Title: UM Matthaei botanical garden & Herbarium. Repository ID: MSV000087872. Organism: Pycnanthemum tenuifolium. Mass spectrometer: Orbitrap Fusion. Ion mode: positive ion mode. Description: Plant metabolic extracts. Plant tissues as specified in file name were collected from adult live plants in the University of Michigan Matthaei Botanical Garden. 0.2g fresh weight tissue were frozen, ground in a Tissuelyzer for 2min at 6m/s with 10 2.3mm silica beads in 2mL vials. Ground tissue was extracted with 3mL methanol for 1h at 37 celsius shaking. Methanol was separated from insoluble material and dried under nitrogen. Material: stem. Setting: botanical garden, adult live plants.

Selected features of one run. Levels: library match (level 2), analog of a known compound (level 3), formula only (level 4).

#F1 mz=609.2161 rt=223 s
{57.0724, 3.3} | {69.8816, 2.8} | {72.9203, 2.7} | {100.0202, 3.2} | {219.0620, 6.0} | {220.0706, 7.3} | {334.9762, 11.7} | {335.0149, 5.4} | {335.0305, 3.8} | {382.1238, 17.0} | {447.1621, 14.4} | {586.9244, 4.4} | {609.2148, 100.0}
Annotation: Ion C27H38NaO14+, likely [M+Na]+ of C27H38O14; structure open. Class: Lignan glycosides.
Structure candidates for C27H38O14 [M+Na]+, most likely first: COc1cc(C(O)C(CO)Oc2c(OC)cc(CCCO)cc2OC2OC(CO)C(O)C(O)C2O)cc(OC)c1O (in silico): 8% | COc1cc(C(C)O)cc(OC)c1OC(CO)C(O)c1cc(OC)c(OC2OC(CO)C(O)C(O)C2O)c(OC)c1 (in silico): 6% | none of these: 86%
Peaks: m/z 219.0620 C10H12NaO4+ | m/z 220.0706 C10H13NaO4+• | m/z 382.1238 C16H23NaO9+• | m/z 447.1621 C21H28NaO9+ loss of C6H10O5 | m/z 609.2148 precursor

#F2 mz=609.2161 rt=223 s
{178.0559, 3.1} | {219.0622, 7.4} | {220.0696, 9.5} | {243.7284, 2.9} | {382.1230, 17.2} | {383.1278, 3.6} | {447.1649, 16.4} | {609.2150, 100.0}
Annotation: Ion C27H38NaO14+, likely [M+Na]+ of C27H38O14; structure open. Class: Lignan glycosides.
Structure candidates for C27H38O14 [M+Na]+, most likely first: COc1cc(C(O)C(CO)Oc2c(OC)cc(CCCO)cc2OC2OC(CO)C(O)C(O)C2O)cc(OC)c1O (in silico): 8% | COc1cc(C(C)O)cc(OC)c1OC(CO)C(O)c1cc(OC)c(OC2OC(CO)C(O)C(O)C2O)c(OC)c1 (in silico): 6% | none of these: 86%
Peaks: m/z 219.0622 C10H12NaO4+ | m/z 382.1230 C16H23NaO9+• | m/z 609.2150 precursor

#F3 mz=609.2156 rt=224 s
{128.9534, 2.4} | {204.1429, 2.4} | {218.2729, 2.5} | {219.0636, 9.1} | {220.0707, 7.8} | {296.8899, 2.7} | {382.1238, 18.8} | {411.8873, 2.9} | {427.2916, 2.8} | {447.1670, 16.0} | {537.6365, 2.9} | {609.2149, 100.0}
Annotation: Ion C27H38NaO14+, likely [M+Na]+ of C27H38O14; structure open. Class: Lignan glycosides.
Structure candidates for C27H38O14 [M+Na]+, most likely first: COc1cc(C(O)C(CO)Oc2c(OC)cc(CCCO)cc2OC2OC(CO)C(O)C(O)C2O)cc(OC)c1O (in silico): 8% | COc1cc(C(C)O)cc(OC)c1OC(CO)C(O)c1cc(OC)c(OC2OC(CO)C(O)C(O)C2O)c(OC)c1 (in silico): 6% | none of these: 86%
Peaks: m/z 219.0636 C10H12NaO4+ | m/z 220.0707 C10H13NaO4+• | m/z 382.1238 C16H23NaO9+• | m/z 447.1670 C23H27O9+ loss of C4H11NaO5 | m/z 609.2149 precursor

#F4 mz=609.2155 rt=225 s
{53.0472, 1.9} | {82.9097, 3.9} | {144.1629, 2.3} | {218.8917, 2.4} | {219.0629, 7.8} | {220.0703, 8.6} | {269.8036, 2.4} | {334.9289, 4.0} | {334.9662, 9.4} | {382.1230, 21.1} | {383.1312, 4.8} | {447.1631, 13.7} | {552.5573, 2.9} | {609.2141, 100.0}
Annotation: Ion C27H38NaO14+, likely [M+Na]+ of C27H38O14; structure open. Class: Lignan glycosides.
Structure candidates for C27H38O14 [M+Na]+, most likely first: COc1cc(C(O)C(CO)Oc2c(OC)cc(CCCO)cc2OC2OC(CO)C(O)C(O)C2O)cc(OC)c1O (in silico): 8% | COc1cc(C(C)O)cc(OC)c1OC(CO)C(O)c1cc(OC)c(OC2OC(CO)C(O)C(O)C2O)c(OC)c1 (in silico): 6% | none of these: 86%
Peaks: m/z 219.0629 C10H12NaO4+ | m/z 220.0703 C10H13NaO4+• | m/z 382.1230 C16H23NaO9+• | m/z 383.1312 C16H24NaO9+ | m/z 447.1631 C21H28NaO9+ loss of C6H10O5 | m/z 609.2141 precursor

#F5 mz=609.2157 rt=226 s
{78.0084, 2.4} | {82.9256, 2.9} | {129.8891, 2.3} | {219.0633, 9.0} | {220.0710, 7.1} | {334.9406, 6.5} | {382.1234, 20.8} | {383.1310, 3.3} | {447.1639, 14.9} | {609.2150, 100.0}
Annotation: Ion C27H38NaO14+, likely [M+Na]+ of C27H38O14; structure open. Class: Lignan glycosides.
Structure candidates for C27H38O14 [M+Na]+, most likely first: COc1cc(C(O)C(CO)Oc2c(OC)cc(CCCO)cc2OC2OC(CO)C(O)C(O)C2O)cc(OC)c1O (in silico): 8% | COc1cc(C(C)O)cc(OC)c1OC(CO)C(O)c1cc(OC)c(OC2OC(CO)C(O)C(O)C2O)c(OC)c1 (in silico): 6% | none of these: 86%
Peaks: m/z 219.0633 C10H12NaO4+ | m/z 220.0710 C10H13NaO4+• | m/z 382.1234 C16H23NaO9+• | m/z 383.1310 C16H24NaO9+ | m/z 447.1639 C21H28NaO9+ loss of C6H10O5 | m/z 609.2150 precursor

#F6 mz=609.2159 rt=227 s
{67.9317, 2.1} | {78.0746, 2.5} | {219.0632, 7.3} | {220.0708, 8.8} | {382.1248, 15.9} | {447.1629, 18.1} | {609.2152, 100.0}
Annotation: Ion C27H38NaO14+, likely [M+Na]+ of C27H38O14; structure open. Class: Lignan glycosides.
Structure candidates for C27H38O14 [M+Na]+, most likely first: COc1cc(C(O)C(CO)Oc2c(OC)cc(CCCO)cc2OC2OC(CO)C(O)C(O)C2O)cc(OC)c1O (in silico): 8% | COc1cc(C(C)O)cc(OC)c1OC(CO)C(O)c1cc(OC)c(OC2OC(CO)C(O)C(O)C2O)c(OC)c1 (in silico): 6% | none of these: 86%
Peaks: m/z 219.0632 C10H12NaO4+ | m/z 220.0708 C10H13NaO4+• | m/z 447.1629 C21H28NaO9+ loss of C6H10O5 | m/z 609.2152 precursor

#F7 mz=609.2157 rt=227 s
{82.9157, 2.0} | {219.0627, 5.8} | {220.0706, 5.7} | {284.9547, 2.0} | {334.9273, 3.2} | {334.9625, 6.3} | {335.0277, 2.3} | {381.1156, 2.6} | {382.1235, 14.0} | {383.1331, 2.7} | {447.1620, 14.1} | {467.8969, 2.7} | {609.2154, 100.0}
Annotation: Ion C27H38NaO14+, likely [M+Na]+ of C27H38O14; structure open. Class: Lignan glycosides.
Structure candidates for C27H38O14 [M+Na]+, most likely first: COc1cc(C(O)C(CO)Oc2c(OC)cc(CCCO)cc2OC2OC(CO)C(O)C(O)C2O)cc(OC)c1O (in silico): 8% | COc1cc(C(C)O)cc(OC)c1OC(CO)C(O)c1cc(OC)c(OC2OC(CO)C(O)C(O)C2O)c(OC)c1 (in silico): 6% | none of these: 86%
Peaks: m/z 219.0627 C10H12NaO4+ | m/z 220.0706 C10H13NaO4+• | m/z 381.1156 C16H22NaO9+ | m/z 382.1235 C16H23NaO9+• | m/z 447.1620 C21H28NaO9+ loss of C6H10O5 | m/z 609.2154 precursor

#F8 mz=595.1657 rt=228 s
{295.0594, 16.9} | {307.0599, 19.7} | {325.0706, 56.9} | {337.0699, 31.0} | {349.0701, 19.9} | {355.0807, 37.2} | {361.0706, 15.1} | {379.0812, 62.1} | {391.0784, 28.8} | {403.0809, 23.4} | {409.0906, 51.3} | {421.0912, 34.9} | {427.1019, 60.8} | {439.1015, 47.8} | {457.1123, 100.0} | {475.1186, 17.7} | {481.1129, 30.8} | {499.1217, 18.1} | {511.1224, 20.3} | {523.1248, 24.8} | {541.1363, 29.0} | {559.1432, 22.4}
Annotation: Neutral formula C27H30O15 ([M+H]+); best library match Vicenin 2, SMILES Oc1ccc(-c2cc(=O)c3c(O)c(C4OC(CO)C(O)C(O)C4O)c(O)c(C4OC(CO)C(O)C(O)C4O)c3o2)cc1. Could also be 5,7-dihydroxy-3-(4-hydroxyphenyl)-6,8-bis[3,4,5-trihydroxy-6-(hydroxymethyl)oxan-2-yl]chromen-4-one (O=c1c(-c2ccc(O)cc2)coc2c(C3OC(CO)C(O)C(O)C3O)c(O)c(C3OC(CO)C(O)C(O)C3O)c(O)c12). Belongs to Phenylpropanoids and polyketides / Flavonoids.
Peaks: m/z 295.0594 C17H11O5+ | m/z 307.0599 C18H11O5+ | m/z 325.0706 C18H13O6+ | m/z 337.0699 C19H13O6+ | m/z 355.0807 C19H15O7+ | m/z 427.1019 C22H19O9+ loss of C5H12O6 | m/z 457.1123 C23H21O10+ loss of C4H10O5 | m/z 481.1129 C25H21O10+ loss of C2H10O5 | m/z 499.1217 C25H23O11+ loss of C2H8O4 | m/z 511.1224 C26H23O11+ loss of CH8O4 | m/z 523.1248 C27H23O11+ loss of H8O4 | m/z 541.1363 C27H25O12+ loss of 3 H2O | m/z 559.1432 C27H27O13+ loss of 2 H2O

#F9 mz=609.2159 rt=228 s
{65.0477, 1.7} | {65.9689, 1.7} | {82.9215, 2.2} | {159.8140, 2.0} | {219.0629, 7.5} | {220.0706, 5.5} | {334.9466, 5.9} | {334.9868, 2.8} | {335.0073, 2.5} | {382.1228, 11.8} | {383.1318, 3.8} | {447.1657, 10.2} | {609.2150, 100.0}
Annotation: Ion C27H38NaO14+, likely [M+Na]+ of C27H38O14; structure open. Class: Lignan glycosides.
Structure candidates for C27H38O14 [M+Na]+, most likely first: COc1cc(C(O)C(CO)Oc2c(OC)cc(CCCO)cc2OC2OC(CO)C(O)C(O)C2O)cc(OC)c1O (in silico): 8% | COc1cc(C(C)O)cc(OC)c1OC(CO)C(O)c1cc(OC)c(OC2OC(CO)C(O)C(O)C2O)c(OC)c1 (in silico): 6% | none of these: 86%
Peaks: m/z 219.0629 C10H12NaO4+ | m/z 220.0706 C10H13NaO4+• | m/z 382.1228 C16H23NaO9+• | m/z 383.1318 C16H24NaO9+ | m/z 447.1657 C23H27O9+ loss of C4H11NaO5 | m/z 609.2150 precursor

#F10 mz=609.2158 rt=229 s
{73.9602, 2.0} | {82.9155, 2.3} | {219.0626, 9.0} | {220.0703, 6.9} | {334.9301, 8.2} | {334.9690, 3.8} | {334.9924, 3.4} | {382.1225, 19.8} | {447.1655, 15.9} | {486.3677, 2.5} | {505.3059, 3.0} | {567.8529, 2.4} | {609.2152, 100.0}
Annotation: Ion C27H38NaO14+, likely [M+Na]+ of C27H38O14; structure open. Class: Lignan glycosides.
Structure candidates for C27H38O14 [M+Na]+, most likely first: COc1cc(C(O)C(CO)Oc2c(OC)cc(CCCO)cc2OC2OC(CO)C(O)C(O)C2O)cc(OC)c1O (in silico): 8% | COc1cc(C(C)O)cc(OC)c1OC(CO)C(O)c1cc(OC)c(OC2OC(CO)C(O)C(O)C2O)c(OC)c1 (in silico): 6% | none of these: 86%
Peaks: m/z 219.0626 C10H12NaO4+ | m/z 220.0703 C10H13NaO4+• | m/z 382.1225 C16H23NaO9+• | m/z 447.1655 C23H27O9+ loss of C4H11NaO5 | m/z 609.2152 precursor

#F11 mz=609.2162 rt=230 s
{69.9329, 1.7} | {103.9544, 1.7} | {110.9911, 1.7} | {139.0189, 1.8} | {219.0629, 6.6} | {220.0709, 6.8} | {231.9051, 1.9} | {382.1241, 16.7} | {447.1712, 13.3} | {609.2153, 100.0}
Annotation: Ion C27H38NaO14+, likely [M+Na]+ of C27H38O14; structure open. Class: Lignan glycosides.
Structure candidates for C27H38O14 [M+Na]+, most likely first: COc1cc(C(O)C(CO)Oc2c(OC)cc(CCCO)cc2OC2OC(CO)C(O)C(O)C2O)cc(OC)c1O (in silico): 8% | COc1cc(C(C)O)cc(OC)c1OC(CO)C(O)c1cc(OC)c(OC2OC(CO)C(O)C(O)C2O)c(OC)c1 (in silico): 6% | none of these: 86%
Peaks: m/z 219.0629 C10H12NaO4+ | m/z 220.0709 C10H13NaO4+• | m/z 382.1241 C16H23NaO9+• | m/z 447.1712 C16H31O14+ loss of C11H7Na | m/z 609.2153 precursor

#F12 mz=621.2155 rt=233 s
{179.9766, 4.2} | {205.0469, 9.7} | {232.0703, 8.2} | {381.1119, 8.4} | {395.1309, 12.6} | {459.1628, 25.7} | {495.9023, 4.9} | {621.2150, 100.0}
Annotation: Ion C28H38NaO14+, likely [M+Na]+ of C28H38O14; structure open. Class: Lignan glycosides.
Structure candidates for C28H38O14 [M+Na]+, most likely first: COc1cc(C=CCO)cc(OC)c1OC(CO)C(O)c1cc(OC)c(OC2OC(CO)C(O)C(O)C2O)c(OC)c1: 44% | COc1cc(C(O)C(COC2OC(CO)C(O)C(O)C2O)Oc2c(OC)cc(CC=CO)cc2OC)cc(OC)c1O: 4% | COc1cc(OC(CO)C(O)c2cc(OC)c(OC3OC(CO)C(O)C(O)C3O)c(OC)c2)c(OC)cc1C=CCO: 4% | none of these: 48%
Peaks: m/z 205.0469 C9H10NaO4+ | m/z 232.0703 C11H13NaO4+• | m/z 395.1309 C17H24NaO9+ | m/z 459.1628 C22H28NaO9+ loss of C6H10O5 | m/z 621.2150 precursor

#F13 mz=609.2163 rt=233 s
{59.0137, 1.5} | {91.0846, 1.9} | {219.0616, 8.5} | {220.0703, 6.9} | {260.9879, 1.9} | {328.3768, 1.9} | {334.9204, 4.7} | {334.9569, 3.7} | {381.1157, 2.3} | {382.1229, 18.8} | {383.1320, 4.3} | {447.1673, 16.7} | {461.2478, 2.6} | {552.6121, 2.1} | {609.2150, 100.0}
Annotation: Ion C27H38NaO14+, likely [M+Na]+ of C27H38O14; structure open. Class: Lignan glycosides.
Structure candidates for C27H38O14 [M+Na]+, most likely first: COc1cc(C(O)C(CO)Oc2c(OC)cc(CCCO)cc2OC2OC(CO)C(O)C(O)C2O)cc(OC)c1O (in silico): 8% | COc1cc(C(C)O)cc(OC)c1OC(CO)C(O)c1cc(OC)c(OC2OC(CO)C(O)C(O)C2O)c(OC)c1 (in silico): 6% | none of these: 86%
Peaks: m/z 59.0137 C2H3O2+ | m/z 220.0703 C10H13NaO4+• | m/z 260.9879 C8H5O10+ | m/z 381.1157 C16H22NaO9+ | m/z 382.1229 C16H23NaO9+• | m/z 447.1673 C23H27O9+ loss of C4H11NaO5 | m/z 609.2150 precursor

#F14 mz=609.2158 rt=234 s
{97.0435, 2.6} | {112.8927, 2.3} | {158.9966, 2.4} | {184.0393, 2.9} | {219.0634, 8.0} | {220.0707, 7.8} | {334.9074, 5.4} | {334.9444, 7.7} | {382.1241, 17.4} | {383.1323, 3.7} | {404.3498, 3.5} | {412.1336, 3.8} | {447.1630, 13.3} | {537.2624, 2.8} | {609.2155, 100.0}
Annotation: Ion C27H38NaO14+, likely [M+Na]+ of C27H38O14; structure open.
Structure candidates for C27H38O14 [M+Na]+, most likely first: COc1cc(C(O)C(CO)Oc2c(OC)cc(CCCO)cc2OC2OC(CO)C(O)C(O)C2O)cc(OC)c1O (in silico): 8% | COc1cc(C(C)O)cc(OC)c1OC(CO)C(O)c1cc(OC)c(OC2OC(CO)C(O)C(O)C2O)c(OC)c1 (in silico): 6% | none of these: 86%
Peaks: m/z 219.0634 C10H12NaO4+ | m/z 220.0707 C10H13NaO4+• | m/z 382.1241 C16H23NaO9+• | m/z 412.1336 C17H25NaO10+• | m/z 447.1630 C21H28NaO9+ loss of C6H10O5 | m/z 609.2155 precursor

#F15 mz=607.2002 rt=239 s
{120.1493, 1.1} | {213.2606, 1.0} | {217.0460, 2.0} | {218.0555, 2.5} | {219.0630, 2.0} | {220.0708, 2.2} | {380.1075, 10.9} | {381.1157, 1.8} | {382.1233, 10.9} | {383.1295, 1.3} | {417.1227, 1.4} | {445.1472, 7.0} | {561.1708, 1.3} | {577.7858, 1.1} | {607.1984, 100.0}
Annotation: Ion C27H36NaO14+, likely [M+Na]+ of C27H36O14; structure open.
Peaks: m/z 218.0555 C10H11NaO4+• | m/z 219.0630 C10H12NaO4+ | m/z 220.0708 C10H13NaO4+• | m/z 380.1075 C16H21NaO9+• | m/z 381.1157 C16H22NaO9+ | m/z 382.1233 C16H23NaO9+• | m/z 445.1472 C21H26NaO9+ loss of C6H10O5 | m/z 607.1984 precursor

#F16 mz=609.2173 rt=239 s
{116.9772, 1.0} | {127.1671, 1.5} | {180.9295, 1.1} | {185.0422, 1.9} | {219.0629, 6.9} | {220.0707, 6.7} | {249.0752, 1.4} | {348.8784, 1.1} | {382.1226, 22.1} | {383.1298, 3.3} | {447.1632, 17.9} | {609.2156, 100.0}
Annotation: Ion C27H38NaO14+, likely [M+Na]+ of C27H38O14; structure open. Class: Lignan glycosides.
Structure candidates for C27H38O14 [M+Na]+, most likely first: COc1cc(C(O)C(CO)Oc2c(OC)cc(CCCO)cc2OC2OC(CO)C(O)C(O)C2O)cc(OC)c1O (in silico): 8% | COc1cc(C(C)O)cc(OC)c1OC(CO)C(O)c1cc(OC)c(OC2OC(CO)C(O)C(O)C2O)c(OC)c1 (in silico): 6% | none of these: 86%
Peaks: m/z 185.0422 C6H10NaO5+ | m/z 219.0629 C10H12NaO4+ | m/z 220.0707 C10H13NaO4+• | m/z 249.0752 C13H13O5+ | m/z 382.1226 C16H23NaO9+• | m/z 383.1298 C16H24NaO9+ | m/z 447.1632 C21H28NaO9+ loss of C6H10O5 | m/z 609.2156 precursor

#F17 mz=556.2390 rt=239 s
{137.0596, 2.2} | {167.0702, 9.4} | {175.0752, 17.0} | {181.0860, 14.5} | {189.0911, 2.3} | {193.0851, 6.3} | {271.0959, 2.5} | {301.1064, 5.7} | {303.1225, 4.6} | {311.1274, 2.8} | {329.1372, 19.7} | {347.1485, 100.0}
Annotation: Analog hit: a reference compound | COc1ccc(C2Oc3c(OC)cc(CCCO)cc3C2COC2OC(CO)C(O)C(O)C2O)cc1OC | [M+NH4]+ | delta +1.9793 | +O -CH2. Likely C26H34O12, observed as [M+NH4]+. The scaffold is a hypothesis.
Peaks: m/z 137.0596 C8H9O2+ | m/z 167.0702 C9H11O3+ | m/z 175.0752 C11H11O2+ | m/z 189.0911 C12H13O2+ | m/z 271.0959 C16H15O4+ | m/z 301.1064 C17H17O5+ | m/z 303.1225 C17H19O5+ | m/z 329.1372 C19H21O5+ | m/z 347.1485 C19H23O6+

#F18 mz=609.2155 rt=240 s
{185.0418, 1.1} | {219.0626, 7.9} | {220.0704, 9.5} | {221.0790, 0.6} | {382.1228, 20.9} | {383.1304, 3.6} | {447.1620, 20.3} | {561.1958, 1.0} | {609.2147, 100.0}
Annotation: Ion C27H38NaO14+, likely [M+Na]+ of C27H38O14; structure open. Class: Lignan glycosides.
Structure candidates for C27H38O14 [M+Na]+, most likely first: COc1cc(C(O)C(CO)Oc2c(OC)cc(CCCO)cc2OC2OC(CO)C(O)C(O)C2O)cc(OC)c1O (in silico): 8% | COc1cc(C(C)O)cc(OC)c1OC(CO)C(O)c1cc(OC)c(OC2OC(CO)C(O)C(O)C2O)c(OC)c1 (in silico): 6% | none of these: 86%
Peaks: m/z 185.0418 C6H10NaO5+ | m/z 219.0626 C10H12NaO4+ | m/z 220.0704 C10H13NaO4+• | m/z 382.1228 C16H23NaO9+• | m/z 383.1304 C16H24NaO9+ | m/z 447.1620 C21H28NaO9+ loss of C6H10O5 | m/z 561.1958 C26H34NaO12+ loss of CH4O2 | m/z 609.2147 precursor

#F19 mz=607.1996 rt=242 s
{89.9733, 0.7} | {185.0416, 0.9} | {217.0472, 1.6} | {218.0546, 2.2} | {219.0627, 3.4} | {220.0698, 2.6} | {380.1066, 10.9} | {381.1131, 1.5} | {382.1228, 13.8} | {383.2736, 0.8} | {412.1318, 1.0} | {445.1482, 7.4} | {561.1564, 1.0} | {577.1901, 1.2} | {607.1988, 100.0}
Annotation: Ion C27H36NaO14+, likely [M+Na]+ of C27H36O14; structure open. Class: Lignan glycosides.
Peaks: m/z 185.0416 C6H10NaO5+ | m/z 217.0472 C10H10NaO4+ | m/z 218.0546 C10H11NaO4+• | m/z 219.0627 C10H12NaO4+ | m/z 220.0698 C10H13NaO4+• | m/z 380.1066 C16H21NaO9+• | m/z 382.1228 C16H23NaO9+• | m/z 445.1482 C21H26NaO9+ loss of C6H10O5 | m/z 561.1564 C25H30NaO13+ loss of C2H6O | m/z 577.1901 C26H34NaO13+ loss of CH2O | m/z 607.1988 precursor

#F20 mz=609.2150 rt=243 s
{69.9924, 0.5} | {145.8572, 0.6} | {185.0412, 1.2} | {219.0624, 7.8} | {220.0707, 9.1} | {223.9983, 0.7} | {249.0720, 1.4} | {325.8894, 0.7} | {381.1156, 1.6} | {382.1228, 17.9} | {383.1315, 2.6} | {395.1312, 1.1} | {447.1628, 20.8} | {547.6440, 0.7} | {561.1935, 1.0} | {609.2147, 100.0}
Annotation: Ion C27H38NaO14+, likely [M+Na]+ of C27H38O14; structure open. Class: Lignan glycosides.
Structure candidates for C27H38O14 [M+Na]+, most likely first: COc1cc(C(O)C(CO)Oc2c(OC)cc(CCCO)cc2OC2OC(CO)C(O)C(O)C2O)cc(OC)c1O (in silico): 8% | COc1cc(C(C)O)cc(OC)c1OC(CO)C(O)c1cc(OC)c(OC2OC(CO)C(O)C(O)C2O)c(OC)c1 (in silico): 6% | none of these: 86%
Peaks: m/z 219.0624 C10H12NaO4+ | m/z 220.0707 C10H13NaO4+• | m/z 381.1156 C16H22NaO9+ | m/z 382.1228 C16H23NaO9+• | m/z 383.1315 C16H24NaO9+ | m/z 395.1312 C17H24NaO9+ | m/z 447.1628 C21H28NaO9+ loss of C6H10O5 | m/z 561.1935 C26H34NaO12+ loss of CH4O2 | m/z 609.2147 precursor
